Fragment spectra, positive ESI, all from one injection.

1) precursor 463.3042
60.0806 4
85.0276 15 C4H5O2+
173.0802 9 C8H13O4+
232.1559 100 C14H20N2O+•
233.1601 14
Call: The ion is C22H43N2O8+. RT = 6.8 min

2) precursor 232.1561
60.0809 5 C3H10N+
72.0818 8
73.0845 5
76.0387 9 C2H6NO2+
84.0444 50 C4H6NO+
84.0829 5
85.0284 100 C4H5O2+
86.0096 3
86.0322 6
86.9890 4
87.0994 4
101.0065 4
102.0335 5 C7H4N+
112.0208 5
114.0368 10
116.0165 4
116.0276 3
130.0322 37
131.0362 4
132.0307 4
143.0289 5
152.0533 3
169.0622 14
173.0801 15 C8H13O4+
188.0749 4
215.0455 4
232.1543 5 C11H22NO4+ (precursor)
Call: Fragments are those of a acylcarnitine. Mass fits CAR 4:0, C11H21NO4, as [M+H]+. RT = 7.1 min

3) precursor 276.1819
60.0807 26 C3H10N+
69.0702 8 C5H9+
85.0281 100 C4H5O2+
86.0322 3
97.0650 5 C6H9O+
98.0671 3
103.0366 5
115.0762 12 C6H11O2+
145.0502 9 C6H9O4+
199.0970 11 C10H15O4+
200.0636 4
217.1064 9 C10H17O5+
276.1831 24 C13H26NO5+ (precursor)
Call: Level 3: CAR 6:0;O | C13H25NO5 | [M+H]+. RT = 7.1 min

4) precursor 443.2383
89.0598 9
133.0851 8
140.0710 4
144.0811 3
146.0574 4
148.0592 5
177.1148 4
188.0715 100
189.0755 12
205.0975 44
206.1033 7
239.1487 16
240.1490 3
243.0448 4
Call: No annotation. RT = 7.3 min

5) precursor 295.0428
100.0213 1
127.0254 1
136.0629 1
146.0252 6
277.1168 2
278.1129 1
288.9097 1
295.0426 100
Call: No annotation. RT = 7.4 min

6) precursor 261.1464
56.0495 4 C3H6N+
74.0239 4
84.0444 33 C4H6NO+
86.0600 5 C4H8NO+
86.0959 100 C5H12N+
87.0995 12
100.0214 3
130.0505 11 C5H8NO3+
132.1016 32 C6H14NO2+
133.1063 7
142.0317 8
142.0484 5
143.0360 4
144.0812 10
159.0940 3
169.0863 3 C9H13O3+
198.1133 15 C10H16NO3+
199.1120 3
244.1185 11 C11H18NO5+
Call: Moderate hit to gamma-Glutamylleucine, CC(C)CC(NC(=O)CCC(N)C(=O)O)C(=O)O; C11H20N2O5 as [M+H]+. The formula is firmer than the structure. RT = 7.5 min

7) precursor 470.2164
60.0443 28 C2H6NO+
70.0254 7
70.0650 13 C4H8N+
74.0610 28 C3H8NO+
84.0454 29
86.0966 5 C5H12N+
116.0705 6 C5H10NO2+
126.0542 99 C6H8NO2+
127.0566 12
129.1018 9 C6H13N2O+
138.0551 29 C7H8NO2+
139.0609 7
144.0658 100 C6H10NO3+
145.0680 11
145.0967 7 C6H13N2O2+
166.0862 42 C9H12NO2+
167.0813 6 C8H11N2O2+
168.0666 9
186.0787 54 C11H10N2O+•
197.1201 5
204.0846 74
221.1298 6
249.1239 8 C13H17N2O3+
250.1284 6 C10H20NO6+
261.1493 6 C16H21O3+
267.1348 70 C13H19N2O4+
268.1341 11
400.2268 6
Call: C21H32N3O9+; most likely C21H31N3O9 as [M+H]+. No structure assigned. RT = 7.5 min.
Chance of each structure for C21H31N3O9 [M+H]+: 0.22 CC(=O)NC1C(OC(C)C(N)C(=O)NC(Cc2ccccc2)C(=O)O)OC(CO)C(O)C1O (in silico) | 0.78 none of these

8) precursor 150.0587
56.0497 100 C3H6N+
61.0104 38 C2H5S+
70.0623 5
74.0264 7
74.0594 11 C3H8NO+
76.0284 4
84.0451 4 C4H6NO+
87.0250 20
102.0546 14 C4H8NO2+
104.0528 12 C4H10NS+
133.0319 18 C5H9O2S+
135.0329 4
Call: Putatively Methionine (C5H11NO2S, [M+H]+): C(=O)(O)C(N)CCSC Isomers are not excluded. RT = 7.5 min

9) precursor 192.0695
56.0495 1 C3H6N+
98.0631 2
104.0517 10
128.1086 2
144.0650 20 C6H10NO3+
146.0620 19
147.0670 4
148.0422 2
148.0633 1
150.0593 12 C5H12NO2S+
151.0641 1
171.0520 4
174.0580 21 C7H12NO2S+
175.0602 1
176.0535 1
192.0689 100 C7H14NO3S+ (precursor)
Call: [M+H]+ of N-acetyl-dl-methionine (C7H13NO3S); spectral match. CSCCC(NC(C)=O)C(=O)O. RT = 7.5 min

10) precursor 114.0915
54.0357 2
55.0523 8
60.9859 5
63.0024 1
69.0696 11 C5H9+
70.0648 8 C4H8N+
71.0854 7 C5H11+
72.0803 4 C4H10N+
72.9852 10
79.0547 13 C6H7+
96.0803 14 C6H10N+
97.0620 6
114.0916 100 C6H12NO+ (precursor)
Call: The ion is C6H12NO+. RT = 7.7 min

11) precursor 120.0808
60.9830 3
65.9380 3
70.0648 2
72.9331 3
77.0378 17 C6H5+
81.9364 5
91.0553 16
93.0693 12 C7H9+
94.0654 5 C6H8N+
103.0539 66 C8H7+
104.0570 4
120.0804 100 C8H10N+ (precursor)
Call: The ion is C8H10N+. RT = 7.8 min

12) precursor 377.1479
57.0337 5 C3H5O+
61.0291 4 C2H5O2+
69.0339 11 C4H5O+
70.0648 4
73.0280 7 C3H5O2+
86.0967 7
87.0409 4
99.0434 8 C5H7O2+
102.0510 3
117.0557 4
120.0795 3
172.0871 7 C10H10N3+
198.0668 4
200.0826 5 C11H10N3O+
243.0891 100 C14H13NO3+•
244.0903 10
359.1323 6
377.1468 75 C17H21N4O6+ (precursor)
Call: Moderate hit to Riboflavin, Cc1cc2nc3c(=O)[nH]c(=O)nc-3n(CC(O)C(O)C(O)CO)c2cc1C; C17H20N4O6 as [M+H]+. The formula is firmer than the structure. RT = 8.5 min

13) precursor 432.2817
72.0823 4
84.0832 6
86.0956 9
89.0594 100 C4H9O2+
90.0660 4
106.0500 4
116.0688 3
117.0900 7 C6H13O2+
127.0484 3
131.0681 7
133.0862 58 C6H13O3+
158.1294 3
159.1143 3
177.1150 30 C11H15NO+•
187.1385 5
283.1783 4
298.6997 3
415.2523 5 C18H39O10+
416.2513 4
Call: The ion is C18H42NO10+. Class: Organooxygen compounds. RT = 8.7 min

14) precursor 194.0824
76.0386 75 C2H6NO2+
77.0395 5
91.0543 100 C7H7+ benzyl/tropylium
92.0570 22
93.0593 6
Call: C10H11NO3, seen as [M+H]+; assigned to Phenylacetylglycine, O=C(O)CNC(=O)Cc1ccccc1. Class: Carboxylic acids and derivatives. RT = 8.9 min.
Chance of each structure for C10H11NO3 [M+H]+: 0.91 Phenylacetylglycine, O=C(O)CNC(=O)Cc1ccccc1 | 0.09 none of these

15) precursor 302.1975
60.0809 24 C3H10N+
71.0838 6
81.0689 22 C6H9+
85.0282 100 C4H5O2+
86.0285 4
86.0968 33 C5H12N+
87.0539 7
95.0825 7
99.0797 60 C6H11O+
100.0860 9
102.0932 6
120.0823 4
123.0804 19 C8H11O+
123.1190 4
141.0933 8
144.1018 10 C7H14NO2+
145.0479 12
179.0871 4
197.1685 3
225.1119 7 C12H17O4+
226.1089 4
243.1156 7
244.1279 7
251.1295 3
256.1909 3
302.1959 91 C15H28NO5+ (precursor)
Call: Fragments are those of a acylcarnitine. Mass fits CAR 8:1;O, C15H27NO5, as [M+H]+. RT = 9.0 min

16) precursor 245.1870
55.0535 9 C4H7+
72.0802 100 C4H10N+
73.0815 4
86.0967 35 C5H12N+
146.1178 25 C7H16NO2+
147.1219 6
Call: C12H25N2O3+; most likely C12H24N2O3 as [M+H]+. No structure assigned. Class: Carboxylic acids and derivatives. RT = 9.3 min

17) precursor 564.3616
70.0648 4
86.0957 5
87.0442 9 C4H7O2+
87.0993 4
88.0416 3
89.0596 100 C4H9O2+
90.0626 6
98.9847 4
115.0724 3
116.0763 4
117.0933 4
131.0641 4
133.0858 80 C6H13O3+
134.0859 4
177.1116 37 C8H17O4+
178.1166 8
183.1518 3
219.1277 4
221.1389 8 C10H21O5+
245.1801 3
433.9143 4
442.7626 4
547.3317 5 C24H51O13+
Call: [M+NH4]+ of C24H50O13. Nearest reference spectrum dodecaethylene glycol, OCCOCCOCCOCCOCCOCCOCCOCCOCCOCCOCCOCCO; the fit is partial, so an isomer is as likely. RT = 9.4 min

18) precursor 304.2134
60.0803 11 C3H10N+
61.0836 3
85.0281 100 C4H5O2+
103.0403 3
125.0958 6 C8H13O+
144.1025 4 C7H14NO2+
145.0492 12 C6H9O4+
304.2130 29 C15H30NO5+ (precursor)
Call: [M+H]+ of CAR 8:0;O, C15H29NO5 (rule-based lipid annotation). The places of the oxygens and of any double bond are not determined. RT = 9.7 min

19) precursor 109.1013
55.0547 13 C4H7+
65.0381 14 C5H5+
67.0542 100 C5H7+
68.0580 11
69.0695 11 C5H9+
70.0271 8
70.9813 4
71.9328 7
77.0379 4
79.0546 15 C6H7+
80.0569 15
81.0696 46 C6H9+
109.1009 46 C8H13+ (precursor)
Call: The ion is C8H13+. RT = 9.9 min

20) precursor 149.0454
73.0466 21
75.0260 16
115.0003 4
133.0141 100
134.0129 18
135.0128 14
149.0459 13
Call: Unassigned. RT = 10.2 min

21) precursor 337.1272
56.0482 15
61.0100 21 C2H5S+
91.0187 4
98.0586 28
104.0527 100 C4H10NS+
105.0565 9
106.0501 8 C3H8NO3+
116.0763 6
146.0644 34 C6H12NOS+
147.0477 36 C6H11O2S+
148.0569 6
164.0741 76 C6H14NO2S+
165.0728 8 C10H13S+
166.0666 3
174.0611 5
289.1283 4
Call: C13H25N2O4S2+; most likely C13H24N2O4S2 as [M+H]+. No structure assigned. Class: Carboxylic acids and derivatives. RT = 10.9 min.
Chance of each structure for C13H24N2O4S2 [M+H]+: 0.20 COC(=O)C(CCSC)NC(=O)C(CCSC)NC(C)=O (in silico) | 0.80 none of these

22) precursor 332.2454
60.0812 16 C3H10N+
69.0707 3
85.0285 100 C4H5O2+
86.0313 8
103.0364 4
135.1182 4
144.1023 3
145.0509 12
153.1279 3
255.1595 6 C14H23O4+
273.1709 4
332.2442 35 C17H34NO5+ (precursor)
Call: Level 3: CAR 10:0;O | C17H33NO5 | [M+H]+. Only the carbons, unsaturation and extra oxygens of the chain are known. RT = 11.8 min

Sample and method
Organism or sample type: Homo sapiens
Acquired on: 6545 Q-TOF LC/MS
Sample metadata: strain: A549; material: lung cancer cell lysate
Title: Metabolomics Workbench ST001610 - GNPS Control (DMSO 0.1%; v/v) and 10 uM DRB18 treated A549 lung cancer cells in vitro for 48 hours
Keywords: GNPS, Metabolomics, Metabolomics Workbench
